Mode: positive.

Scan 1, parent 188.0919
128.0708:100 = C6H10NO2+ (C2H4O2 lost)
146.0814:80 = C6H12NO3+ (C2H2O lost)
114.0552:43 = C5H8NO2+ (C3H6O2 lost)
178.0657:41
156.0658:38 = C7H10NO3+ (CH4O lost)
86.0602:19 = C4H8NO+
188.0918:17 = precursor
96.0445:14 = C5H6NO+ (C3H8O3 lost)
160.0548:12
142.0865:9 = C7H12NO2+ (CH2O2 lost)
84.0446:8 = C4H6NO+
126.0552:8 = C6H8NO2+ (C2H6O2 lost)
111.0443:8 = C6H7O2+ (C2H7NO2 lost)
170.0813:8 = C8H12NO3+ (H2O lost)
162.0706:6
142.0505:4 = C6H8NO3+ (C2H6O lost)
129.0547:4 = C6H9O3+ (C2H5NO lost)
82.0290:4 = C4H4NO+
83.0495:4 = C5H7O+
98.0604:4
100.0758:4
124.0760:4
Best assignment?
Composition C8H14NO4+; not identified further. Elutes at 1.4 min.

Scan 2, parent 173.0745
173.0746:100 = precursor
145.0433:61 = C5H9N2OS+ (C2H4 lost)
117.0119:16 = C3H5N2OS+ (C4H8 lost)
114.0916:1
94.0527:1
113.0598:1
97.0286:1
Which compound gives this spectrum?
Composition C7H13N2OS+; not identified further. Elutes at 1.4 min.

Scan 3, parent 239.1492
115.0391:100 = C5H7O3+
75.0444:23 = C3H7O2+
129.0547:14 = C6H9O3+
83.0130:12 = C4H3O2+
101.0235:10 = C4H5O3+
175.0604:6
89.0599:5 = C4H9O2+
133.0861:2
117.0548:2
What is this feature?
C10H23O6+; most likely C10H22O6 as [M+H]+. No structure assigned. Elutes at 1.4 min.

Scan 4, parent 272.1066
272.1062:100 = precursor
230.0962:46 = C9H16N3O2S+ (C2H2O lost)
213.0696:35 = C9H13N2O2S+ (C2H5NO lost)
109.0763:22 = C6H9N2+
182.0928:17 = C8H12N3O2+ (C3H6OS lost)
170.0747:17 = C7H12N3S+
181.0431:15 = C8H9N2OS+ (C3H9NO2 lost)
212.0856:15 = C9H14N3OS+ (C2H4O2 lost)
142.0566:10
141.0482:9 = C6H9N2S+
87.0443:9 = C4H7O2+
240.0811:9 = C10H14N3O2S+ (CH4O lost)
192.0774:8 = C9H10N3O2+ (C2H8OS lost)
129.0481:7 = C5H9N2S+
100.0760:6 = C5H10NO+
115.0390:6 = C5H7O3+
122.0712:6 = C6H8N3+
224.1050:5
254.1016:5
127.0324:4 = C5H7N2S+
84.0445:3 = C4H6NO+
123.0795:3
Best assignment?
C11H18N3O3S+; most likely C11H17N3O3S as [M+H]+. No structure assigned. Elutes at 1.5 min.
Structure candidates for C11H17N3O3S [M+H]+, most likely first: 11% COC(=O)C(Cc1c(SC)ncn1C)NC(C)=O (in silico); 89% none of these

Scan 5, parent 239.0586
115.0391:100 = C5H7O3+
75.0444:23 = C3H7O2+
129.0547:13 = C6H9O3+
83.0130:12 = C4H3O2+
101.0235:10 = C4H5O3+
175.0603:6 = C7H11O5+ (CH4OS lost)
89.0598:5 = C4H9O2+
133.0860:2
117.0547:1
Which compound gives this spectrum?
Ion formula probably C8H15O6S+. Elutes at 1.5 min.

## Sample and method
Source given for the study: environmental samples
Mass spectrometer: Q Exactive
Study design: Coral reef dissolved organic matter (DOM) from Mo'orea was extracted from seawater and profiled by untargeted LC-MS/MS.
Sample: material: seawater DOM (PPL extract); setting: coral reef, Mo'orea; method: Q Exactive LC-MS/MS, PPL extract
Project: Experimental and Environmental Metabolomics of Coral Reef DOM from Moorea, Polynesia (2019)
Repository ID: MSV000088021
